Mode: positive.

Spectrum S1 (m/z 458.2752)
pic 157.1226 / 1.000 <C9H17O2+>,
pic 139.1119 / 0.562 <C9H15O+>,
pic 377.2326 / 0.550 <C22H33O5+ loss of CH7NO3>,
pic 87.0442 / 0.383 <C4H7O2+>,
pic 221.1180 / 0.321 <C13H17O3+>,
pic 97.1013 / 0.250 <C7H13+>,
pic 111.1169 / 0.182 <C8H15+>,
pic 97.0650 / 0.179 <C6H9O+>,
pic 423.2386 / 0.175 <C23H35O7+ loss of H2O + NH3>,
pic 121.1011 / 0.130 <C9H13+>
Assignment: C23H40NO8+; most likely C23H36O8 as [M+NH4]+. No structure assigned. Retention time: 548 s.

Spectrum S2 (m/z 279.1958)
pic 179.1068 / 1.000 <C11H15O2+ loss of C6H12O>,
pic 161.0962 / 0.450 <C11H13O+ loss of C6H14O2>,
pic 133.1012 / 0.348 <C10H13+ loss of C7H14O3>,
pic 95.0857 / 0.229 <C7H11+ loss of C10H16O3>,
pic 83.0856 / 0.219 <C6H11+ loss of C11H16O3>,
pic 261.1855 / 0.200 <C17H25O2+ loss of H2O>,
pic 159.1168 / 0.176 <C12H15+ loss of C5H12O3>,
pic 107.0856 / 0.152 <C8H11+ loss of C9H16O3>,
pic 109.1015 / 0.145 <C8H13+ loss of C9H14O3>,
pic 93.0700 / 0.142 <C7H9+ loss of C10H18O3>
Assignment: Ion formula C17H27O3+; adduct and structure open. Retention time: 603 s.

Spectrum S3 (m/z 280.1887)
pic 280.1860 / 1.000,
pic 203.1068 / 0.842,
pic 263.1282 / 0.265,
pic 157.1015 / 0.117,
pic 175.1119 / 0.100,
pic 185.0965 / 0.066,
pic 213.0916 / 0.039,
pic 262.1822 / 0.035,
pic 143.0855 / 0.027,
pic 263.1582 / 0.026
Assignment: Unassigned. Retention time: 557 s.

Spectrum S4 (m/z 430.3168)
pic 271.1543 / 1.000 <C14H23O5+ loss of C9H21NO>,
pic 121.0649 / 0.504 <C8H9O+>,
pic 165.0912 / 0.360 <C10H13O2+>,
pic 89.0599 / 0.358,
pic 133.0861 / 0.186,
pic 413.2898 / 0.177 <C23H41O6+ loss of NH3>,
pic 83.0858 / 0.165 <C6H11+>,
pic 143.1433 / 0.119 <C9H19O+>,
pic 209.1176 / 0.092 <C12H17O3+>,
pic 125.1326 / 0.064 <C9H17+>
Assignment: C23H44NO6+; most likely C23H40O6 as [M+NH4]+. No structure assigned. Retention time: 550 s.

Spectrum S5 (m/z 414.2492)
pic 157.1225 / 1.000 <C9H17O2+>,
pic 139.1119 / 0.696 <C9H15O+>,
pic 177.0912 / 0.595 <C11H13O2+>,
pic 379.2124 / 0.267 <C21H31O6+ loss of H2O + NH3>,
pic 97.1012 / 0.255 <C7H13+>,
pic 97.0650 / 0.237 <C6H9O+>,
pic 149.0962 / 0.229 <C10H13O+>,
pic 111.1169 / 0.226 <C8H15+>,
pic 121.1013 / 0.222 <C9H13+>,
pic 315.1973 / 0.188
Assignment: C21H36NO7+; most likely C21H32O7 as [M+NH4]+. No structure assigned. Retention time: 544 s.

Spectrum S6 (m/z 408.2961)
pic 87.0442 / 1.000 <C4H7O2+>,
pic 191.0915 / 0.946 <C8H15O5+>,
pic 131.0704 / 0.286 <C6H11O3+>,
pic 291.1804 / 0.271 <C14H27O6+ loss of C6H15NO>,
pic 408.2924 / 0.149 <C20H42NO7+ precursor>,
pic 173.0810 / 0.141 <C8H13O4+>,
pic 209.1019 / 0.105 <C8H17O6+ loss of C12H25NO>,
pic 271.1907 / 0.100,
pic 83.0858 / 0.081 <C6H11+>,
pic 199.1326 / 0.081 <C11H19O3+>
Assignment: C20H42NO7+; most likely C20H38O7 as [M+NH4]+. No structure assigned. Retention time: 555 s.

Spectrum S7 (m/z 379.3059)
pic 89.0598 / 1.000 <C4H9O2+>,
pic 361.2963 / 0.420 <C20H41O5+ loss of H2O>,
pic 195.1226 / 0.365 <C8H19O5+ loss of C12H24O>,
pic 133.0860 / 0.328 <C6H13O3+>,
pic 97.1012 / 0.277 <C7H13+>,
pic 83.0858 / 0.152 <C6H11+>,
pic 111.1169 / 0.143 <C8H15+>,
pic 81.0701 / 0.140 <C6H9+>,
pic 168.0889 / 0.111,
pic 151.0967 / 0.110 <C6H15O4+>
Assignment: C20H43O6+; most likely C20H42O6 as [M+H]+. No structure assigned. Retention time: 540 s.
Ranked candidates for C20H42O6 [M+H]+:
  OCCCCCCCCCCCCOCCOCCOCCOCCO: 0.24
  something else: 0.76

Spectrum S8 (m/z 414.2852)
pic 171.1381 / 1.000 <C10H19O2+>,
pic 139.1118 / 0.668 <C9H15O+>,
pic 227.1280 / 0.390 <C12H19O4+ loss of C10H21NO2>,
pic 121.0650 / 0.233 <C8H9O+>,
pic 97.0650 / 0.208 <C6H9O+>,
pic 165.0911 / 0.185 <C10H13O2+>,
pic 111.1168 / 0.142 <C8H15+>,
pic 121.1012 / 0.130 <C9H13+>,
pic 117.0546 / 0.119 <C5H9O3+>,
pic 97.1013 / 0.114 <C7H13+>
Assignment: C22H40NO6+; most likely C22H36O6 as [M+NH4]+. No structure assigned. Retention time: 597 s.

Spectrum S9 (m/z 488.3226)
pic 183.1381 / 1.000 <C11H19O2+>,
pic 453.2854 / 0.590 <C25H41O7+ loss of H2O + NH3>,
pic 121.0649 / 0.531 <C8H9O+>,
pic 139.1119 / 0.513 <C9H15O+>,
pic 315.1805 / 0.430 <C16H27O6+ loss of C9H19NO2>,
pic 89.0599 / 0.395 <C4H9O2+>,
pic 99.0442 / 0.375 <C5H7O2+>,
pic 165.0913 / 0.304 <C10H13O2+>,
pic 133.0860 / 0.293 <C6H13O3+>,
pic 121.1011 / 0.195 <C9H13+>
Assignment: C25H46NO8+; most likely C25H42O8 as [M+NH4]+. No structure assigned. Retention time: 539 s.

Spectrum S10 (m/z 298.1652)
pic 163.0755 / 1.000 <C10H11O2+ loss of C5H13NO3>,
pic 105.0337 / 0.440 <C7H5O+ loss of C8H19NO4>,
pic 101.0599 / 0.416 <C5H9O2+ loss of C10H15NO3>,
pic 149.0598 / 0.299 <C9H9O2+ loss of C6H15NO3>,
pic 115.0754 / 0.228 <C6H11O2+ loss of C9H13NO3>,
pic 131.1069 / 0.148 <C7H15O2+ loss of C8H9NO3>,
pic 263.2004 / 0.052,
pic 172.1330 / 0.039,
pic 191.0700 / 0.032,
pic 95.0855 / 0.029
Assignment: C15H24NO5+; most likely C15H20O5 as [M+NH4]+. No structure assigned. Retention time: 581 s.

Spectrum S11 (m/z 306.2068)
pic 206.1178 / 1.000 <C12H16NO2+ loss of C6H12O>,
pic 306.2102 / 0.469 <C18H28NO3+ precursor>,
pic 289.1811 / 0.117 <C18H25O3+ loss of NH3>,
pic 127.0755 / 0.112 <C7H11O2+ loss of C11H17NO>,
pic 133.0285 / 0.099 <C8H5O2+ loss of C10H23NO>,
pic 83.0858 / 0.090 <C6H11+>,
pic 183.1746 / 0.088 <C12H23O+ loss of C6H5NO2>,
pic 95.0858 / 0.087 <C7H11+>,
pic 233.1175 / 0.077 <C14H17O3+ loss of C4H11N>,
pic 113.0598 / 0.070 <C6H9O2+ loss of C12H19NO>
Assignment: Ion formula C18H28NO3+; adduct and structure open. Retention time: 574 s.

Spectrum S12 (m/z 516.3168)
pic 117.0547 / 1.000 <C5H9O3+>,
pic 481.2801 / 0.789 <C26H41O8+ loss of H2O + NH3>,
pic 139.1116 / 0.129 <C9H15O+>,
pic 121.0649 / 0.125 <C8H9O+>,
pic 423.2376 / 0.119 <C23H35O7+ loss of C3H11NO2>,
pic 97.0649 / 0.096 <C6H9O+>,
pic 463.2680 / 0.086 <C26H39O7+ loss of 2 H2O + NH3>,
pic 165.0911 / 0.085 <C10H13O2+>,
pic 161.0810 / 0.083 <C7H13O4+>,
pic 121.1014 / 0.079 <C9H13+>
Assignment: C26H46NO9+; most likely C26H42O9 as [M+NH4]+. No structure assigned. Retention time: 584 s.

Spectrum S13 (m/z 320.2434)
pic 103.0391 / 1.000 <C4H7O3+>,
pic 203.1278 / 0.575 <C10H19O4+ loss of C6H15NO>,
pic 185.1174 / 0.272,
pic 85.0287 / 0.130 <C4H5O2+>,
pic 83.0858 / 0.130 <C6H11+>,
pic 81.0701 / 0.082 <C6H9+>,
pic 141.0913 / 0.072 <C8H13O2+ loss of C8H21NO3>,
pic 143.1068 / 0.064 <C8H15O2+ loss of C8H19NO3>,
pic 125.0962 / 0.041 <C8H13O+ loss of C8H21NO4>,
pic 109.1012 / 0.040 <C8H13+>
Assignment: C16H34NO5+; most likely C16H30O5 as [M+NH4]+. No structure assigned. Retention time: 559 s.

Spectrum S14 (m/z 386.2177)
pic 149.0600 / 1.000 <C9H9O2+>,
pic 156.1023 / 0.712 <C8H14NO2+>,
pic 242.1753 / 0.393 <C13H24NO3+ loss of C6H8O4>,
pic 105.0339 / 0.238 <C7H5O+>,
pic 89.0599 / 0.192 <C4H9O2+>,
pic 95.0857 / 0.138 <C7H11+>,
pic 107.0855 / 0.112 <C8H11+>,
pic 121.1014 / 0.107 <C9H13+>,
pic 286.2015 / 0.107 <C15H28NO4+ loss of C4H4O3>,
pic 93.0702 / 0.099 <C7H9+>
Assignment: Ion formula C19H32NO7+; adduct and structure open. Retention time: 596 s.

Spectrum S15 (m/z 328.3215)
pic 310.3107 / 1.000 <C20H40NO+ loss of H2O>,
pic 328.3209 / 0.235 <C20H42NO2+ precursor>,
pic 153.0912 / 0.180,
pic 100.0758 / 0.119 <C5H10NO+>,
pic 98.9843 / 0.059,
pic 86.0602 / 0.055 <C4H8NO+>,
pic 275.2010 / 0.024
Assignment: C20H42NO2+; most likely C20H41NO2 as [M+H]+. No structure assigned. Retention time: 602 s.

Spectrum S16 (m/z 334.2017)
pic 105.0336 / 1.000 <C7H5O+>,
pic 155.1068 / 0.284 <C9H15O2+ loss of C10H13NO2>,
pic 289.1802 / 0.186 <C18H25O3+ loss of CH3NO>,
pic 149.1329 / 0.120 <C11H17+ loss of C8H11NO4>,
pic 83.0857 / 0.117 <C6H11+>,
pic 271.1699 / 0.085 <C18H23O2+ loss of CH5NO2>,
pic 81.0701 / 0.076 <C6H9+>,
pic 95.0857 / 0.070 <C7H11+>,
pic 334.2027 / 0.065 <C19H28NO4+ precursor>,
pic 317.2126 / 0.064
Assignment: Ion formula C19H28NO4+; adduct and structure open. Retention time: 593 s.

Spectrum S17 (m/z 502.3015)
pic 157.1226 / 1.000 <C9H17O2+>,
pic 139.1118 / 0.848 <C9H15O+>,
pic 421.2589 / 0.718 <C24H37O6+ loss of CH7NO3>,
pic 87.0442 / 0.528 <C4H7O2+>,
pic 197.1173 / 0.457 <C11H17O3+>,
pic 103.0391 / 0.298 <C4H7O3+>,
pic 135.0804 / 0.279 <C9H11O+>,
pic 97.0650 / 0.244 <C6H9O+>,
pic 111.1170 / 0.242 <C8H15+>,
pic 177.0915 / 0.211 <C11H13O2+>
Assignment: C25H44NO9+; most likely C25H40O9 as [M+NH4]+. No structure assigned. Retention time: 548 s.

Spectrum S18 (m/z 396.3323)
pic 89.0599 / 1.000 <C4H9O2+>,
pic 133.0861 / 0.616 <C6H13O3+>,
pic 379.3057 / 0.416 <C20H43O6+ loss of NH3>,
pic 239.1491 / 0.302 <C10H23O6+ loss of C10H23N>,
pic 85.1014 / 0.223 <C6H13+>,
pic 177.1124 / 0.119 <C8H17O4+>,
pic 229.2167 / 0.075,
pic 151.0965 / 0.056 <C6H15O4+>,
pic 83.0858 / 0.040 <C6H11+>,
pic 215.0471 / 0.039
Assignment: C20H46NO6+; most likely C20H42O6 as [M+NH4]+. No structure assigned. Retention time: 627 s.
Ranked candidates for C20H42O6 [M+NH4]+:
  2-[2-[2-[2-(2-decoxyethoxy)ethoxy]ethoxy]ethoxy]ethanol, CCCCCCCCCCOCCOCCOCCOCCOCCO: 0.52
  CCCCC(C)CCCCOCCOCCOCCOCCOCCO: 0.06
  CCCCCCC(C)CCOCCOCCOCCOCCOCCO: 0.05
  CC(C)CCCCCCCOCCOCCOCCOCCOCCO: 0.04
  CCCCCC(C)CCCOCCOCCOCCOCCOCCO: 0.04
  something else: 0.29

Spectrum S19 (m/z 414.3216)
pic 271.1543 / 1.000 <C14H23O5+ loss of C9H21N>,
pic 121.0649 / 0.547 <C8H9O+>,
pic 89.0598 / 0.395,
pic 165.0912 / 0.379 <C10H13O2+>,
pic 133.0861 / 0.208,
pic 209.1172 / 0.105 <C12H17O3+>,
pic 397.2953 / 0.093 <C23H41O5+ loss of NH3>,
pic 93.0699 / 0.067 <C7H9+>,
pic 147.0808 / 0.051 <C10H11O+>,
pic 291.2319 / 0.049
Assignment: Ion formula C23H44NO5+; adduct and structure open. Retention time: 643 s.

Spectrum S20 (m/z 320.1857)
pic 105.0336 / 1.000 <C7H5O+>,
pic 117.0547 / 0.856 <C5H9O3+>,
pic 275.1643 / 0.178 <C17H23O3+ loss of CH3NO>,
pic 115.0755 / 0.121 <C6H11O2+>,
pic 135.1169 / 0.111 <C10H15+ loss of C8H11NO4>,
pic 113.0598 / 0.105 <C6H9O2+>,
pic 213.1483 / 0.085 <C12H21O3+ loss of C6H5NO>,
pic 257.1538 / 0.084 <C17H21O2+ loss of CH5NO2>,
pic 153.1275 / 0.081 <C10H17O+ loss of C8H9NO3>,
pic 123.1170 / 0.065 <C9H15+ loss of C9H11NO4>
Assignment: Ion formula C18H26NO4+; adduct and structure open. Retention time: 576 s.

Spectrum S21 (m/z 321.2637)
pic 89.0599 / 1.000,
pic 133.0860 / 0.332,
pic 195.1241 / 0.292,
pic 219.1379 / 0.291,
pic 85.1014 / 0.217 <C6H13+>,
pic 81.0702 / 0.165 <C6H9+>,
pic 184.8887 / 0.158,
pic 303.2318 / 0.145,
pic 95.0857 / 0.141 <C7H11+>,
pic 109.1015 / 0.136 <C8H13+>
Assignment: C17H37O5+; most likely C17H36O5 as [M+H]+. No structure assigned. Class: Organooxygen compounds. Retention time: 607 s.
Ranked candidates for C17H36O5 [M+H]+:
  2-[2-[2-(2-nonoxyethoxy)ethoxy]ethoxy]ethanol, CCCCCCCCCOCCOCCOCCOCCO: 0.19
  something else: 0.81

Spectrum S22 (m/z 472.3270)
pic 103.0390 / 1.000 <C4H7O3+>,
pic 87.0442 / 0.788 <C4H7O2+>,
pic 197.1172 / 0.782 <C11H17O3+>,
pic 329.1597 / 0.555 <C16H25O7+ loss of C9H21N>,
pic 121.0649 / 0.516 <C8H9O+>,
pic 135.0805 / 0.468 <C9H11O+>,
pic 165.0911 / 0.283 <C10H13O2+>,
pic 265.1436 / 0.279,
pic 85.1013 / 0.270 <C6H13+>,
pic 177.0911 / 0.267 <C11H13O2+>
Assignment: Ion formula C25H46NO7+; adduct and structure open. Retention time: 644 s.

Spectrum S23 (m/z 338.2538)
pic 89.0599 / 1.000 <C4H9O2+>,
pic 145.1225 / 0.769 <C8H17O2+ loss of C8H19NO4>,
pic 87.0442 / 0.175 <C4H7O2+>,
pic 103.0391 / 0.150 <C4H7O3+>,
pic 103.0755 / 0.129 <C5H11O2+>,
pic 203.1279 / 0.119,
pic 131.1068 / 0.103 <C7H15O2+>,
pic 101.0962 / 0.082 <C6H13O+>,
pic 117.0911 / 0.037,
pic 83.0858 / 0.029
Assignment: C16H36NO6+; most likely C16H32O6 as [M+NH4]+. No structure assigned. Retention time: 596 s.
Ranked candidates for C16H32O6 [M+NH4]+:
  2-(2-butoxyethoxy)ethyl 2-(2-butoxyethoxy)acetate, CCCCOCCOCCOC(=O)COCCOCCCC: 0.46
  something else: 0.54

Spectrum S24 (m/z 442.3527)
pic 271.1544 / 1.000 <C14H23O5+ loss of C11H25N>,
pic 89.0599 / 0.953,
pic 121.0650 / 0.943 <C8H9O+>,
pic 133.0861 / 0.586,
pic 165.0914 / 0.539 <C10H13O2+>,
pic 442.3529 / 0.422 <C25H48NO5+ precursor>,
pic 85.1015 / 0.302 <C6H13+>,
pic 122.0681 / 0.269,
pic 316.1844 / 0.224,
pic 166.0947 / 0.220
Assignment: Ion formula C25H48NO5+; adduct and structure open. Retention time: 647 s.

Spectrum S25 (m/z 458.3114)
pic 171.1382 / 1.000 <C10H19O2+>,
pic 139.1118 / 0.702 <C9H15O+>,
pic 271.1543 / 0.421 <C14H23O5+ loss of C10H21NO2>,
pic 121.0650 / 0.259 <C8H9O+>,
pic 97.0650 / 0.229 <C6H9O+>,
pic 165.0912 / 0.191 <C10H13O2+>,
pic 111.1170 / 0.160 <C8H15+>,
pic 121.1013 / 0.160 <C9H13+>,
pic 183.1382 / 0.154 <C11H19O2+>,
pic 89.0599 / 0.147
Assignment: C24H44NO7+; most likely C24H40O7 as [M+NH4]+. No structure assigned. Retention time: 597 s.

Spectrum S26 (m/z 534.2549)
pic 173.0810 / 1.000 <C8H13O4+>,
pic 517.2282 / 0.336 <C24H37O12+ loss of NH3>,
pic 155.0704 / 0.322 <C8H11O3+>,
pic 111.0442 / 0.122 <C6H7O2+>,
pic 89.0599 / 0.113 <C4H9O2+>,
pic 133.0861 / 0.105 <C6H13O3+>,
pic 99.0443 / 0.101 <C5H7O2+>,
pic 87.0443 / 0.071 <C4H7O2+>,
pic 217.1069 / 0.069 <C10H17O5+>,
pic 345.1554 / 0.064 <C16H25O8+ loss of C8H15NO4>
Assignment: C24H40NO12+; most likely C24H36O12 as [M+NH4]+. No structure assigned. Retention time: 556 s.
Ranked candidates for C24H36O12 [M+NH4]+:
  O=C1CCCCC(=O)OCCOC(=O)CCCCC(=O)OCCOC(=O)CCCCC(=O)OCCO1 (in silico): 0.22
  something else: 0.78

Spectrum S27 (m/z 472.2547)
pic 163.0755 / 1.000 <C10H11O2+>,
pic 123.1169 / 0.421 <C9H15+>,
pic 105.0337 / 0.304 <C7H5O+>,
pic 141.1274 / 0.239 <C9H17O+>,
pic 275.1488 / 0.216 <C13H23O6+ loss of C10H15NO3>,
pic 173.0808 / 0.131 <C8H13O4+>,
pic 217.1068 / 0.078 <C10H17O5+>,
pic 121.0651 / 0.069 <C8H9O+>,
pic 111.0440 / 0.067 <C6H7O2+>,
pic 113.0963 / 0.064 <C7H13O+>
Assignment: C23H38NO9+; most likely C23H34O9 as [M+NH4]+. No structure assigned. Class: Benzene and substituted derivatives. Retention time: 565 s.

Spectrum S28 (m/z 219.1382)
pic 219.1385 / 1.000 <C14H19O2+ precursor>,
pic 177.1277 / 0.941 <C12H17O+ loss of C2H2O>,
pic 201.1276 / 0.647 <C14H17O+ loss of H2O>,
pic 173.1324 / 0.618 <C13H17+ loss of CH2O2>,
pic 99.0806 / 0.591 <C6H11O+ loss of C8H8O>,
pic 159.1170 / 0.562 <C12H15+ loss of C2H4O2>,
pic 82.9450 / 0.556,
pic 119.0856 / 0.553 <C9H11+ loss of C5H8O2>,
pic 175.1481 / 0.455 <C13H19+ loss of CO2>,
pic 201.1638 / 0.441
Assignment: Ion formula C14H19O2+; adduct and structure open. Retention time: 580 s.

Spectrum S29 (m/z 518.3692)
pic 89.0599 / 1.000,
pic 133.0860 / 0.680,
pic 121.0650 / 0.616 <C8H9O+>,
pic 359.2069 / 0.467 <C18H31O7+ loss of C9H21NO>,
pic 165.0913 / 0.452 <C10H13O2+>,
pic 501.3424 / 0.329 <C27H49O8+ loss of NH3>,
pic 83.0858 / 0.203 <C6H11+>,
pic 147.0807 / 0.198 <C10H11O+>,
pic 289.2169 / 0.184,
pic 177.1124 / 0.180
Assignment: C27H52NO8+; most likely C27H48O8 as [M+NH4]+. No structure assigned. Retention time: 554 s.

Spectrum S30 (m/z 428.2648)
pic 393.2275 / 1.000 <C22H33O6+ loss of H2O + NH3>,
pic 117.0547 / 0.491 <C5H9O3+>,
pic 335.1853 / 0.213 <C19H27O5+ loss of C3H11NO2>,
pic 139.1118 / 0.205 <C9H15O+>,
pic 157.1225 / 0.192 <C9H17O2+>,
pic 255.1231 / 0.127 <C13H19O5+ loss of C9H19NO2>,
pic 97.0649 / 0.117 <C6H9O+>,
pic 375.2185 / 0.112 <C22H31O5+ loss of 2 H2O + NH3>,
pic 97.1013 / 0.093 <C7H13+>,
pic 111.1167 / 0.083 <C8H15+>
Assignment: C22H38NO7+; most likely C22H34O7 as [M+NH4]+. No structure assigned. Retention time: 587 s.

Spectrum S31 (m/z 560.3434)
pic 171.1381 / 1.000 <C10H19O2+>,
pic 139.1118 / 0.880 <C9H15O+>,
pic 103.0391 / 0.522 <C4H7O3+>,
pic 87.0442 / 0.518 <C4H7O2+>,
pic 131.0705 / 0.390 <C6H11O3+>,
pic 97.0649 / 0.289 <C6H9O+>,
pic 111.1169 / 0.239 <C8H15+>,
pic 121.1013 / 0.215 <C9H13+>,
pic 241.1429 / 0.188 <C13H21O4+>,
pic 97.1013 / 0.182 <C7H13+>
Assignment: C28H50NO10+; most likely C28H46O10 as [M+NH4]+. No structure assigned. Retention time: 598 s.

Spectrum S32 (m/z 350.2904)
pic 151.0967 / 1.000 <C6H15O4+ loss of C12H25NO>,
pic 89.0599 / 0.999,
pic 183.1746 / 0.618 <C12H23O+ loss of C6H17NO4>,
pic 109.1013 / 0.554 <C8H13+>,
pic 165.1640 / 0.448 <C12H21+ loss of C6H19NO5>,
pic 133.0861 / 0.420,
pic 95.0856 / 0.411 <C7H11+>,
pic 333.2637 / 0.366 <C18H37O5+ loss of NH3>,
pic 97.1013 / 0.214 <C7H13+>,
pic 227.2012 / 0.209
Assignment: C18H40NO5+; most likely C18H36O5 as [M+NH4]+. No structure assigned. Retention time: 557 s.

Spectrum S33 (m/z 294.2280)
pic 89.0598 / 1.000 <C4H9O2+>,
pic 159.1018 / 0.559 <C8H15O3+ loss of C6H17NO2>,
pic 145.1225 / 0.526 <C8H17O2+ loss of C6H15NO3>,
pic 87.0442 / 0.165 <C4H7O2+>,
pic 103.0754 / 0.146 <C5H11O2+ loss of C9H21NO3>,
pic 103.0391 / 0.099 <C4H7O3+ loss of C10H25NO2>,
pic 101.0962 / 0.076 <C6H13O+ loss of C8H19NO4>,
pic 132.0891 / 0.038,
pic 97.0649 / 0.032,
pic 204.1102 / 0.030
Assignment: C14H32NO5+; most likely C14H28O5 as [M+NH4]+. No structure assigned. Retention time: 595 s.
Ranked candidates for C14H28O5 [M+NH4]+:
  butyl 2-[2-(2-butoxyethoxy)ethoxy]acetate, CCCCOCCOCCOCC(=O)OCCCC: 0.07
  1-[2-[2-[2-(2-ethenoxyethoxy)ethoxy]ethoxy]ethoxy]butane, C=COCCOCCOCCOCCOCCCC: 0.05
  something else: 0.88

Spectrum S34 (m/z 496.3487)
pic 87.0443 / 1.000 <C4H7O2+>,
pic 219.1228 / 0.751 <C10H19O5+>,
pic 89.0599 / 0.549 <C4H9O2+>,
pic 496.3495 / 0.423 <C24H50NO9+ precursor>,
pic 279.1439 / 0.341 <C12H23O7+>,
pic 261.1327 / 0.340 <C12H21O6+>,
pic 237.1324 / 0.255,
pic 185.1181 / 0.251 <C10H17O3+>,
pic 133.0861 / 0.171 <C6H13O3+>,
pic 379.2334 / 0.157 <C18H35O8+ loss of C6H15NO>
Assignment: C24H50NO9+; most likely C24H46O9 as [M+NH4]+. No structure assigned. Retention time: 552 s.

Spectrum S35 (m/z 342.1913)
pic 149.0599 / 1.000 <C9H9O2+ loss of C8H19NO4>,
pic 159.1017 / 0.242 <C8H15O3+ loss of C9H13NO3>,
pic 325.1999 / 0.107,
pic 105.0336 / 0.107 <C7H5O+>,
pic 269.1382 / 0.101 <C14H21O5+ loss of C3H7NO>,
pic 121.1014 / 0.065 <C9H13+>,
pic 157.1227 / 0.063 <C9H17O2+ loss of C8H11NO4>,
pic 167.0712 / 0.063 <C9H11O3+ loss of C8H17NO3>,
pic 139.1117 / 0.047 <C9H15O+>,
pic 153.0545 / 0.046 <C8H9O3+ loss of C9H19NO3>
Assignment: C17H28NO6+; most likely C17H24O6 as [M+NH4]+. No structure assigned. Retention time: 596 s.

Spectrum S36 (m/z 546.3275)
pic 131.0704 / 1.000 <C6H11O3+>,
pic 87.0443 / 0.963 <C4H7O2+>,
pic 139.1118 / 0.608 <C9H15O+>,
pic 103.0391 / 0.506 <C4H7O3+>,
pic 157.1226 / 0.455 <C9H17O2+>,
pic 465.2853 / 0.418 <C26H41O7+ loss of CH7NO3>,
pic 241.1438 / 0.349 <C13H21O4+>,
pic 135.0806 / 0.270 <C9H11O+>,
pic 175.0968 / 0.231 <C8H15O4+>,
pic 183.1380 / 0.227 <C11H19O2+>
Assignment: C27H48NO10+; most likely C27H44O10 as [M+NH4]+. No structure assigned. Retention time: 549 s.

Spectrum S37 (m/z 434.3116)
pic 199.1330 / 1.000 <C11H19O3+>,
pic 143.1068 / 0.982 <C8H15O2+>,
pic 125.0962 / 0.274 <C8H13O+>,
pic 107.0856 / 0.162 <C8H11+>,
pic 97.1013 / 0.070 <C7H13+>,
pic 109.1014 / 0.060 <C8H13+>,
pic 103.0755 / 0.037,
pic 85.0650 / 0.037,
pic 275.1856 / 0.035,
pic 83.0858 / 0.024
Assignment: C22H44NO7+; most likely C22H40O7 as [M+NH4]+. No structure assigned. Retention time: 596 s.

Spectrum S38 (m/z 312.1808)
pic 149.0598 / 1.000 <C9H9O2+ loss of C7H17NO3>,
pic 105.0335 / 0.688 <C7H5O+>,
pic 177.0546 / 0.314,
pic 89.0598 / 0.152 <C4H9O2+>,
pic 239.0914 / 0.099 <C12H15O5+ loss of C4H11N>,
pic 145.1224 / 0.059 <C8H17O2+ loss of C8H9NO3>,
pic 295.1541 / 0.051 <C16H23O5+ loss of NH3>,
pic 101.0961 / 0.024
Assignment: Ion formula C16H26NO5+; adduct and structure open. Retention time: 605 s.

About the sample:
Acquired on: Q Exactive
Study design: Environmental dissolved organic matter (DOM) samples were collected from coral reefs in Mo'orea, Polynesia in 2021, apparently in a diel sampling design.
Run type: blank
Data set: Moorea2021 Diel PearlJam Recharge
